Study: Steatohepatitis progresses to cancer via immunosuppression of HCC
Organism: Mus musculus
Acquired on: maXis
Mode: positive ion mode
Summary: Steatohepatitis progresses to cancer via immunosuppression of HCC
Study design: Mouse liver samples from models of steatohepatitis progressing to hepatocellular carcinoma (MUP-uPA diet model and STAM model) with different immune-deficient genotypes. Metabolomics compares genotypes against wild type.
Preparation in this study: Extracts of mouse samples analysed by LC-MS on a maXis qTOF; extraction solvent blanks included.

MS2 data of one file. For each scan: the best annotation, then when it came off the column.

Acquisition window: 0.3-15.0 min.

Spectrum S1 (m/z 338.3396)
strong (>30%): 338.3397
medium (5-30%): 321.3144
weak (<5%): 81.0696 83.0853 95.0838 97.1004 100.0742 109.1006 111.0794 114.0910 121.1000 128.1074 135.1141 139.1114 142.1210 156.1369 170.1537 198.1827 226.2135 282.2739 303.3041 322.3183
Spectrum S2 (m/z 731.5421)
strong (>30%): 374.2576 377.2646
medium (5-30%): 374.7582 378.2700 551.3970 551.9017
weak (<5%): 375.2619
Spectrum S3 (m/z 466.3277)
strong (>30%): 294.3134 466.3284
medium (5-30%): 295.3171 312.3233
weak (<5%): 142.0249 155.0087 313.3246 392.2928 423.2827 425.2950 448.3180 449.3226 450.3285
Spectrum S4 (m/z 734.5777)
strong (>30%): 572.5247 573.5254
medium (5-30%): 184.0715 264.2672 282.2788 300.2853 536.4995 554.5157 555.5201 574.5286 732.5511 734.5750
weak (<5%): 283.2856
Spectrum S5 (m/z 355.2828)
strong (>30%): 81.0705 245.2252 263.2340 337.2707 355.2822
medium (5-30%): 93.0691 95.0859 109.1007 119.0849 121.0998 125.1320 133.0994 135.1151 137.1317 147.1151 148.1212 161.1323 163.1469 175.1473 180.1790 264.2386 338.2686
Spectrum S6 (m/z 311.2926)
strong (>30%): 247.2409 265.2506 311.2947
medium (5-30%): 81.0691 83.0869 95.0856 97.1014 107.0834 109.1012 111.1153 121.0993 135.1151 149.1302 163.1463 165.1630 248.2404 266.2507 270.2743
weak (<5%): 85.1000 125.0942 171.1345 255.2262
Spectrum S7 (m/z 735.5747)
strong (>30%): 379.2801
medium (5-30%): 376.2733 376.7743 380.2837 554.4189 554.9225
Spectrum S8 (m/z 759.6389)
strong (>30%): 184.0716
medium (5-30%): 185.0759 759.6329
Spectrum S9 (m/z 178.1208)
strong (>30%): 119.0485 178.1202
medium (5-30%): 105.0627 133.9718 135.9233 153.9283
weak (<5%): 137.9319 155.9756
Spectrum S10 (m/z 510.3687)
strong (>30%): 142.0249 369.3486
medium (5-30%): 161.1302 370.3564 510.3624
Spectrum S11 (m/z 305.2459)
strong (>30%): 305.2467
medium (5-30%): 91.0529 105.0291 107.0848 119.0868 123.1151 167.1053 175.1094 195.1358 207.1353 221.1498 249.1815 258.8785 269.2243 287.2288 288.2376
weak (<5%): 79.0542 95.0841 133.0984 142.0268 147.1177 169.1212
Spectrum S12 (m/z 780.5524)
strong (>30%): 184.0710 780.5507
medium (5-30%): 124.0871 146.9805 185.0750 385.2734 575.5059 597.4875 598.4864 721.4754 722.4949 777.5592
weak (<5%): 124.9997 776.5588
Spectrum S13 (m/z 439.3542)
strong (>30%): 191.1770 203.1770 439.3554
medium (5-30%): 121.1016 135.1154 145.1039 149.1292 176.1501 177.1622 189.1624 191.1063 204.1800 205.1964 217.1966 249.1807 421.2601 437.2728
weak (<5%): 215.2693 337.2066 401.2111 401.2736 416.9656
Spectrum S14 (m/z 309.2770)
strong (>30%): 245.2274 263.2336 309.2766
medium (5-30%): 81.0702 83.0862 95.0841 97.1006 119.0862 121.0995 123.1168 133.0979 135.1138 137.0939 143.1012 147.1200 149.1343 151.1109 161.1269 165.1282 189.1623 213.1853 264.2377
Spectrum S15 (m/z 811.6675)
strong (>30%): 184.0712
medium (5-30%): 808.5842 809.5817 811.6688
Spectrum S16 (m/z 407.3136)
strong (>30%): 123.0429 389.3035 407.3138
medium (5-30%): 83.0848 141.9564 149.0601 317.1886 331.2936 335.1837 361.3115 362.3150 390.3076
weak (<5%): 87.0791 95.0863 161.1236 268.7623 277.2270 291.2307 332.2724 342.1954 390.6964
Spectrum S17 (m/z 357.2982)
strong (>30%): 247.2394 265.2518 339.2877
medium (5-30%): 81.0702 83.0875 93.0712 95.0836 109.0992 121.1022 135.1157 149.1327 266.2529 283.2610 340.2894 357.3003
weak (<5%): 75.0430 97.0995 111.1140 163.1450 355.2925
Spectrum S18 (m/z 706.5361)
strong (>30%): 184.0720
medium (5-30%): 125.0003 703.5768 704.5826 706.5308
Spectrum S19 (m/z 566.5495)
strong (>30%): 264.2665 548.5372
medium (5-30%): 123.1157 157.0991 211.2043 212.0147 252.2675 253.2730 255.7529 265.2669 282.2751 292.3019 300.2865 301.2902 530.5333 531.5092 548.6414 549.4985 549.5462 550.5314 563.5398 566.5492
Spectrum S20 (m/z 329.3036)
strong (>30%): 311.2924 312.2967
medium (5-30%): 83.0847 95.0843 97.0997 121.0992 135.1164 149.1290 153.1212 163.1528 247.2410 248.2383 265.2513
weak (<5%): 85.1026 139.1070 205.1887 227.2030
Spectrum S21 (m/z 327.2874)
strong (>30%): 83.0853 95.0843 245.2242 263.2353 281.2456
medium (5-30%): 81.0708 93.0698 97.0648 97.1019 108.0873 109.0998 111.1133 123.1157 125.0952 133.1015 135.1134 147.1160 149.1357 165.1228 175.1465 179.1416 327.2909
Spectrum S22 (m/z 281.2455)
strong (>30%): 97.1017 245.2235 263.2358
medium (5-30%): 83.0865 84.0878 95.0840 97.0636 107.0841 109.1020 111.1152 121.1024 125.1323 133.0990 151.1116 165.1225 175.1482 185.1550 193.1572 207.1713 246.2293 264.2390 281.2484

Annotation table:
S1 (338.3396): The ion is C22H44NO+. Retention time: 11.5 min.
Fragment ions: m/z 81.0696 C6H9+; m/z 83.0853 C6H11+; m/z 95.0838 C7H11+; m/z 97.1004 C7H13+; m/z 100.0742 C5H10NO+; m/z 109.1006 C8H13+; m/z 111.0794 C7H11O+; m/z 114.0910 C6H12NO+; m/z 121.1000 C9H13+; m/z 128.1074 C7H14NO+; m/z 139.1114 C9H15O+; m/z 142.1210 C8H16NO+; m/z 156.1369 C9H18NO+; m/z 170.1537 C10H20NO+; m/z 198.1827 C12H24NO+; m/z 226.2135 C14H28NO+; m/z 303.3041 C22H39+; m/z 321.3144 C22H41O+; m/z 338.3397 C22H44NO+ precursor
S2 (731.5421): The ion is C42H76NaO8+. Retention time: 9.1 min.
S3 (466.3277): C23H49NO6P+; most likely C23H48NO6P as [M+H]+. No structure assigned. Retention time: 8.6 min.
Fragment ions: m/z 142.0249 C2H9NO4P+; m/z 155.0087 C3H8O5P+; m/z 294.3134 C20H40N+; m/z 312.3233 C20H42NO+; m/z 423.2827 C21H44O6P+; m/z 448.3180 C23H47NO5P+; m/z 466.3284 C23H49NO6P+ precursor
Candidates for C23H48NO6P [M+H]+, with the chance of each: CCCCCCCCC=CCCCCCCCCNCCOP(=O)(O)OCC(O)CO (in silico), p=0.09; other, p=0.91
S4 (734.5777): C40H80NO10+; most likely C40H79NO10 as [M+H]+. No structure assigned. Estimated probability 0.99. Retention time: 11.9 min.
Fragment ions: m/z 264.2672 C18H34N+; m/z 282.2788 C18H36NO+; m/z 300.2853 C18H38NO2+; m/z 536.4995 C34H66NO3+; m/z 572.5247 C34H70NO5+; m/z 734.5750 C40H80NO10+ precursor
S5 (355.2828): [M+H]+ of C21H38O4. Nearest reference: MG 18:2; the fit is partial. Retention time: 9.0 min.
Fragment ions: m/z 81.0705 C6H9+; m/z 93.0691 C7H9+; m/z 95.0859 C7H11+; m/z 109.1007 C8H13+; m/z 119.0849 C9H11+; m/z 121.0998 C9H13+; m/z 125.1320 C9H17+; m/z 133.0994 C10H13+; m/z 135.1151 C10H15+; m/z 137.1317 C10H17+; m/z 147.1151 C11H15+; m/z 161.1323 C12H17+; m/z 163.1469 C12H19+; m/z 175.1473 C13H19+; m/z 245.2252 C18H29+; m/z 263.2340 C18H31O+; m/z 337.2707 C21H37O3+; m/z 355.2822 C21H39O4+ precursor
S6 (311.2926): C20H39O2+; most likely C20H38O2 as [M+H]+. No structure assigned. Retention time: 10.4 min.
Fragment ions: m/z 81.0691 C6H9+; m/z 85.1000 C6H13+; m/z 95.0856 C7H11+; m/z 97.1014 C7H13+; m/z 107.0834 C8H11+; m/z 109.1012 C8H13+; m/z 111.1153 C8H15+; m/z 121.0993 C9H13+; m/z 125.0942 C8H13O+; m/z 135.1151 C10H15+; m/z 149.1302 C11H17+; m/z 163.1463 C12H19+; m/z 165.1630 C12H21+; m/z 247.2409 C18H31+; m/z 265.2506 C18H33O+; m/z 311.2947 C20H39O2+ precursor
S7 (735.5747): The ion is C42H80NaO8+. Retention time: 9.7 min.
S8 (759.6389): Fragments are those of a sphingomyelin. Mass fits SM 38:1;O2, C43H87N2O6P, as [M+H]+. Retention time: 10.4 min.
Fragment ions: m/z 184.0716 C5H15NO4P+; m/z 759.6329 C43H88N2O6P+ precursor
S9 (178.1208): The ion is C11H16NO+. Estimated probability 0.96. Retention time: 10.4 min.
Fragment ions: m/z 119.0485 C8H7O+; m/z 178.1202 C11H16NO+ precursor
S10 (510.3687): C29H52NO4P, [M+H]+: CC(C)CCCC(C)C1CCC2C3CC=C4CC(OP(=O)(O)OCCN)CCC4(C)C3CCC12C or an isomer (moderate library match). Retention time: 9.3 min.
Fragment ions: m/z 142.0249 C2H9NO4P+; m/z 161.1302 C12H17+; m/z 369.3486 C27H45+; m/z 510.3624 C29H53NO4P+ precursor
S11 (305.2459): The ion is C20H33O2+. Estimated probability 0.99. Retention time: 9.8 min.
Fragment ions: m/z 79.0542 C6H7+; m/z 91.0529 C7H7+; m/z 95.0841 C7H11+; m/z 107.0848 C8H11+; m/z 123.1151 C9H15+; m/z 167.1053 C10H15O2+; m/z 169.1212 C10H17O2+; m/z 175.1094 C12H15O+; m/z 195.1358 C12H19O2+; m/z 207.1353 C13H19O2+; m/z 221.1498 C14H21O2+; m/z 249.1815 C16H25O2+; m/z 269.2243 C20H29+; m/z 305.2467 C20H33O2+ precursor
S12 (780.5524): The ion is C42H80NNaO8P+. This ion alone may not settle the call. Estimated probability 0.91. Retention time: 11.8 min.
Fragment ions: m/z 146.9805 C2H5NaO4P+; m/z 721.4754 C39H71NaO8P+; m/z 780.5507 C42H80NNaO8P+ precursor
S13 (439.3542): The ion is C30H47O2+. Retention time: 9.5 min.
Fragment ions: m/z 121.1016 C9H13+; m/z 135.1154 C10H15+; m/z 177.1622 C13H21+; m/z 189.1624 C14H21+; m/z 191.1063 C12H15O2+; m/z 191.1770 C14H23+; m/z 203.1770 C15H23+; m/z 249.1807 C16H25O2+; m/z 439.3554 C30H47O2+ precursor
Candidates for C30H48O3 [M+H-H2O]+, with the chance of each: Dulcioic acid, CC1C(C(=O)O)CCC2(C)CCC3(C)C(=CCC4C5(C)CCC(O)C(C)(C)C5CCC43C)C12, p=0.04; Maprounic acid b805169k075, CC1CCC2(C)CCC3(C)C(=CCC4C5(C)CCC(O)C(C)(C)C5CCC43C)C2C1C(=O)O, p=0.04; Ursolic acid (Malol), CC1CC(C(=O)O)C2CCC3(C)C(=CCC4C5(C)CCC(O)C(C)(C)C5CCC43C)C2C1C, p=0.03; other, p=0.89
S14 (309.2770): C20H37O2+; most likely C20H36O2 as [M+H]+. No structure assigned. Class: Fatty Acyls. Retention time: 9.8 min.
Fragment ions: m/z 81.0702 C6H9+; m/z 83.0862 C6H11+; m/z 95.0841 C7H11+; m/z 97.1006 C7H13+; m/z 121.0995 C9H13+; m/z 123.1168 C9H15+; m/z 137.0939 C9H13O+; m/z 151.1109 C10H15O+; m/z 263.2336 C18H31O+; m/z 309.2766 C20H37O2+ precursor
S15 (811.6675): Level 3: SM 42:3;O2 | C47H91N2O6P | [M+H]+. Retention time: 11.7 min.
Fragment ions: m/z 184.0712 C5H15NO4P+; m/z 811.6688 C47H92N2O6P+ precursor
S16 (407.3136): C25H43O4+; most likely C25H42O4 as [M+H]+. No structure assigned. Retention time: 9.3 min.
Fragment ions: m/z 83.0848 C6H11+; m/z 87.0791 C5H11O+; m/z 123.0429 C7H7O2+; m/z 291.2307 C19H31O2+; m/z 331.2936 C23H39O+; m/z 389.3035 C25H41O3+; m/z 407.3138 C25H43O4+ precursor
Candidates for C25H42O4 [M+H]+, with the chance of each: O=C(O)CCCCCCCCCCCCCCCCCCc1cc(O)cc(O)c1 (in silico), p=0.10; other, p=0.90
S17 (357.2982): C21H40O4, [M+H]+: MG 18:1 or an isomer (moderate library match). The chain is known only by its carbons and double bonds. Retention time: 9.7 min.
Fragment ions: m/z 75.0430 C3H7O2+; m/z 81.0702 C6H9+; m/z 95.0836 C7H11+; m/z 97.0995 C7H13+; m/z 109.0992 C8H13+; m/z 135.1157 C10H15+; m/z 149.1327 C11H17+; m/z 247.2394 C18H31+; m/z 265.2518 C18H33O+; m/z 283.2610 C18H35O2+; m/z 339.2877 C21H39O3+; m/z 357.3003 C21H41O4+ precursor
S18 (706.5361): [M+H]+ of PC 30:0, C38H76NO8P (rule-based lipid annotation). Retention time: 10.8 min.
Fragment ions: m/z 125.0003 C2H6O4P+; m/z 184.0720 C5H15NO4P+; m/z 706.5308 C38H77NO8P+ precursor
S19 (566.5495): Level 3: Cer 18:1;O2/18:0 | C36H71NO3 | [M+H]+. Retention time: 11.8 min.
Fragment ions: m/z 123.1157 C9H15+; m/z 157.0991 C12H13+; m/z 211.2043 C14H27O+; m/z 252.2675 C17H34N+; m/z 264.2665 C18H34N+; m/z 282.2751 C18H36NO+; m/z 300.2865 C18H38NO2+; m/z 531.5092 C36H67O2+; m/z 548.5372 C36H70NO2+; m/z 566.5492 C36H72NO3+ precursor
S20 (329.3036): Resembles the [M+H]+ spectrum of Methyl 12-hydroxyoctadecanoate (CCCCCCC(O)CCCCCCCCCCC(=O)OC, m/z 315.2894); the precursor differs by +CH2. Formula C20H40O3, [M+H]+. The scaffold is a hypothesis. Retention time: 10.4 min.
Fragment ions: m/z 83.0847 C6H11+; m/z 95.0843 C7H11+; m/z 97.0997 C7H13+; m/z 121.0992 C9H13+; m/z 135.1164 C10H15+; m/z 247.2410 C18H31+; m/z 265.2513 C18H33O+; m/z 311.2924 C20H39O2+
S21 (327.2874): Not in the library, but it fragments like FA 18:2 ethyl ester offset by +18.0106 = +H2O. Ion formula C20H39O3+. The link is tentative. Retention time: 9.6 min.
Fragment ions: m/z 83.0853 C6H11+; m/z 93.0698 C7H9+; m/z 95.0843 C7H11+; m/z 97.0648 C6H9O+; m/z 109.0998 C8H13+; m/z 123.1157 C9H15+; m/z 125.0952 C8H13O+; m/z 147.1160 C11H15+; m/z 175.1465 C13H19+; m/z 179.1416 C12H19O+; m/z 245.2242 C18H29+; m/z 263.2353 C18H31O+; m/z 281.2456 C18H33O2+
S22 (281.2455): The ion is C18H33O2+. Retention time: 9.8 min.
Fragment ions: m/z 95.0840 C7H11+; m/z 97.0636 C6H9O+; m/z 97.1017 C7H13+; m/z 107.0841 C8H11+; m/z 111.1152 C8H15+; m/z 125.1323 C9H17+; m/z 133.0990 C10H13+; m/z 151.1116 C10H15O+; m/z 193.1572 C13H21O+; m/z 207.1713 C14H23O+; m/z 245.2235 C18H29+; m/z 263.2358 C18H31O+; m/z 281.2484 C18H33O2+ precursor
